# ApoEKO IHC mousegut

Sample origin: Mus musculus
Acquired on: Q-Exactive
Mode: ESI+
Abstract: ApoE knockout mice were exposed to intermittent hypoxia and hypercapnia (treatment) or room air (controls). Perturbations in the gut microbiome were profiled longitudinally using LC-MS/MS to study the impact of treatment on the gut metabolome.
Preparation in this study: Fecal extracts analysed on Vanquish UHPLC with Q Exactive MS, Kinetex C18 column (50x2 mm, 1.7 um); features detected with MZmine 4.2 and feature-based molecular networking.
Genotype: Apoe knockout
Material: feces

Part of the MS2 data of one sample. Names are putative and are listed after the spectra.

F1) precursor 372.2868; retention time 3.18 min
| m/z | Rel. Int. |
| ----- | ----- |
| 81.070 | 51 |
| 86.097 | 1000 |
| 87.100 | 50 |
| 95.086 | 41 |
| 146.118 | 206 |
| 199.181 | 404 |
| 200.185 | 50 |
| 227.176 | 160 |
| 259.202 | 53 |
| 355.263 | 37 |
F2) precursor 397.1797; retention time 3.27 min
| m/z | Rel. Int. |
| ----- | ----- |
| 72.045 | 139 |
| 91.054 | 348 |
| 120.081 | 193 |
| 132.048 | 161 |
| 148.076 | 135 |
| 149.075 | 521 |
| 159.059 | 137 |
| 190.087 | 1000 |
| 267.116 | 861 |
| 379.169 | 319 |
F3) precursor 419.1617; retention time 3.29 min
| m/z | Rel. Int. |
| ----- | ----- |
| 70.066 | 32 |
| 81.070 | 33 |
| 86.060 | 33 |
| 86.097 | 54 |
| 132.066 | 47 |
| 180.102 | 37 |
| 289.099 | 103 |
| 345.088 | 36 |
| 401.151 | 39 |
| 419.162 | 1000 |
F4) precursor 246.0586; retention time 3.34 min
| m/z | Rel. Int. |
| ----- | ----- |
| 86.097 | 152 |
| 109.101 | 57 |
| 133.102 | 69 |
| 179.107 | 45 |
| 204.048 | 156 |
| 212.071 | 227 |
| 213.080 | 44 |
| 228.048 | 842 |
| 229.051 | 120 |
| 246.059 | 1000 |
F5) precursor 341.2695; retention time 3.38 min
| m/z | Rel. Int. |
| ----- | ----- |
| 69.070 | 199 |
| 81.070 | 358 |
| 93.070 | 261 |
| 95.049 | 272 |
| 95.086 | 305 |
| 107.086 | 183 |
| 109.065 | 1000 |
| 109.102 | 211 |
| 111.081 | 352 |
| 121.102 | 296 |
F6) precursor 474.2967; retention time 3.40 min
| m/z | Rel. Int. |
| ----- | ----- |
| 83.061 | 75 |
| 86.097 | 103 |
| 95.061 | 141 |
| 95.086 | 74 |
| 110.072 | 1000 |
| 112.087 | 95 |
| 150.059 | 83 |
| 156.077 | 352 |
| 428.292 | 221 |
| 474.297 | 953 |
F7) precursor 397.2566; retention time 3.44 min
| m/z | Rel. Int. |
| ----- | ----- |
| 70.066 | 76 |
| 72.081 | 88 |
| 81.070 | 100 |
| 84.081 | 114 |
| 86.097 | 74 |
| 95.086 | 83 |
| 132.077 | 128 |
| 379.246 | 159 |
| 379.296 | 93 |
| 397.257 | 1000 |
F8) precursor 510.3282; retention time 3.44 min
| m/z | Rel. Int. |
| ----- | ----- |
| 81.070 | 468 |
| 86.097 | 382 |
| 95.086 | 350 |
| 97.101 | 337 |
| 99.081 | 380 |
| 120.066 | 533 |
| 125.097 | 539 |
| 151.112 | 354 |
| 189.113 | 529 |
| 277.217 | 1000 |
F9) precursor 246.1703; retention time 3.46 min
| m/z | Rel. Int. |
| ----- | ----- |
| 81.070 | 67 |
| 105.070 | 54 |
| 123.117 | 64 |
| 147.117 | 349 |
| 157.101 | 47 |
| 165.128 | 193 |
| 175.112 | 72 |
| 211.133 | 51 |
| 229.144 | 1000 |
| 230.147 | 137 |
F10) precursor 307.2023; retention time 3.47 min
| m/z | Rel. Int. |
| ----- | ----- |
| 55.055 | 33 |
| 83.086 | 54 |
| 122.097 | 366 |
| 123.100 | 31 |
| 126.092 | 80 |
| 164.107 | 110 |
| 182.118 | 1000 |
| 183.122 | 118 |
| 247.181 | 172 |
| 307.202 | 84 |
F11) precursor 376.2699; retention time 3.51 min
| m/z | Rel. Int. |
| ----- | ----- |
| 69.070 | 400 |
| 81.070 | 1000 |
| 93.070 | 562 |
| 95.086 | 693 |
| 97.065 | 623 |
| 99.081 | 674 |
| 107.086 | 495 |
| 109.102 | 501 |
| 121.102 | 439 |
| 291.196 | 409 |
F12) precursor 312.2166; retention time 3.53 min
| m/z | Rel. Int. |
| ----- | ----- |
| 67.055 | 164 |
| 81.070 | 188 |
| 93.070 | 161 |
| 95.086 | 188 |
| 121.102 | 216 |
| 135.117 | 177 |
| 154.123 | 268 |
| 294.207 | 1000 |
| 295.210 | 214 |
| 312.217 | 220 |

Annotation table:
F1 (372.2868): Likely formula C19H37N3O4 ([M+H]+, ion C19H38N3O4+). Estimated probability 0.95.
Peaks:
  81.070: C6H9+
  86.097: C5H12N+
  95.086: C7H11+
  146.118: C7H16NO2+
  199.181: C11H23N2O+ loss of C8H15NO3
  227.176: C12H23N2O2+ loss of C7H15NO2
  259.202: C13H27N2O3+ loss of C6H11NO
F2 (397.1797): Likely formula C19H28N2O5S ([M+H]+, ion C19H29N2O5S+). Estimated probability 0.97.
Peaks:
  72.045: C3H6NO+
  91.054: C7H7+
  120.081: C8H10N+
  132.048: C5H10NOS+
  148.076: C9H10NO+
  149.075: C5H13N2OS+
  159.059: C6H11N2OS+
  190.087: C11H12NO2+
  267.116: C13H19N2O2S+ loss of C6H10O3
  379.169: C19H27N2O4S+ loss of H2O
Structure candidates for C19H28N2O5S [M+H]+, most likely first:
  CC(C)(CO)C(O)C(=O)NCCC(=O)NCCSC(=O)Cc1ccccc1 (in silico): 0.24
  something else: 0.76
F3 (419.1617): Likely formula C19H28N2O5S ([M+Na]+, ion C19H28N2NaO5S+). This ion alone may not settle the call.
Peaks:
  70.066: C4H8N+
  81.070: C6H9+
  86.060: C4H8NO+
  86.097: C5H12N+
  132.066: C5H10NO3+
  180.102: C10H14NO2+
  289.099: C13H18N2NaO2S+ loss of C6H10O3
  345.088: C15H18N2NaO4S+ loss of C4H10O
  401.151: C19H26N2NaO4S+ loss of H2O
  419.162: C19H28N2NaO5S+ precursor
F4 (246.0586): Likely formula C13H11NO2S ([M+H]+, ion C13H12NO2S+).
Peaks:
  204.048: C11H10NOS+ loss of C2H2O
  212.071: C13H10NO2+ loss of H2S
  228.048: C13H10NOS+ loss of H2O
  246.059: C13H12NO2S+ precursor
F5 (341.2695): Ion formula C20H37O4+; adduct and structure open. Estimated probability 1.00.
Peaks:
  69.070: C5H9+
  81.070: C6H9+
  93.070: C7H9+
  95.049: C6H7O+
  95.086: C7H11+
  107.086: C8H11+
  109.065: C7H9O+
  109.102: C8H13+
  111.081: C7H11O+
  121.102: C9H13+
F6 (474.2967): Ion formula C26H40N3O5+; adduct and structure open.
Peaks:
  83.061: C4H7N2+
  86.097: C5H12N+
  95.061: C5H7N2+
  95.086: C7H11+
  110.072: C5H8N3+
  112.087: C5H10N3+
  156.077: C6H10N3O2+
  428.292: C25H38N3O3+ loss of CH2O2
  474.297: C26H40N3O5+ precursor
F7 (397.2566): Formula C18H32N6O4 ([M+H]+), rings plus double bonds: 6. No structure assigned.
Peaks:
  70.066: C4H8N+
  72.081: C4H10N+
  81.070: C6H9+
  84.081: C5H10N+
  86.097: C5H12N+
  95.086: C7H11+
  132.077: C4H10N3O2+
  379.246: C18H31N6O3+ loss of H2O
  397.257: C18H33N6O4+ precursor
F8 (510.3282): Ion formula C24H48NO10+; adduct and structure open. Estimated probability 0.90.
Peaks:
  81.070: C6H9+
  95.086: C7H11+
  97.101: C7H13+
  99.081: C6H11O+
  125.097: C8H13O+
  151.112: C10H15O+
  189.113: C9H17O4+
  277.217: C18H29O2+
F9 (246.1703): Ion formula C12H24NO4+; adduct and structure open.
Peaks:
  81.070: C6H9+ loss of C6H15NO4
  105.070: C8H9+ loss of C4H15NO4
  123.117: C9H15+ loss of C3H9NO4
  147.117: C11H15+ loss of CH9NO4
  157.101: C12H13+ loss of H11NO4
  165.128: C11H17O+ loss of CH7NO3
  175.112: C12H15O+ loss of H9NO3
  211.133: C12H19O3+ loss of H2O + NH3
  229.144: C12H21O4+ loss of NH3
F10 (307.2023): Best ion formula, uncertain: C17H27N2O3+. Estimated probability 0.51.
Peaks:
  83.086: C6H11+
  122.097: C8H12N+ loss of C9H15NO3
  126.092: C7H12NO+ loss of C10H15NO2
  164.107: C10H14NO+ loss of C7H13NO2
  182.118: C10H16NO2+ loss of C7H11NO
  247.181: C15H23N2O+ loss of C2H4O2
  307.202: C17H27N2O3+ precursor
F11 (376.2699): Likely formula C19H34O6 ([M+NH4]+, ion C19H38NO6+).
Peaks:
  69.070: C5H9+
  81.070: C6H9+
  93.070: C7H9+
  95.086: C7H11+
  97.065: C6H9O+
  99.081: C6H11O+
  107.086: C8H11+
  109.102: C8H13+
  121.102: C9H13+
  291.196: C18H27O3+ loss of CH11NO3
F12 (312.2166): Best ion formula, uncertain: C17H30NO4+. Estimated probability 0.80.
Peaks:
  67.055: C5H7+
  81.070: C6H9+
  93.070: C7H9+
  95.086: C7H11+
  121.102: C9H13+ loss of C8H17NO4
  135.117: C10H15+ loss of C7H15NO4
  154.123: C9H16NO+ loss of C8H14O3
  294.207: C17H28NO3+ loss of H2O
  312.217: C17H30NO4+ precursor
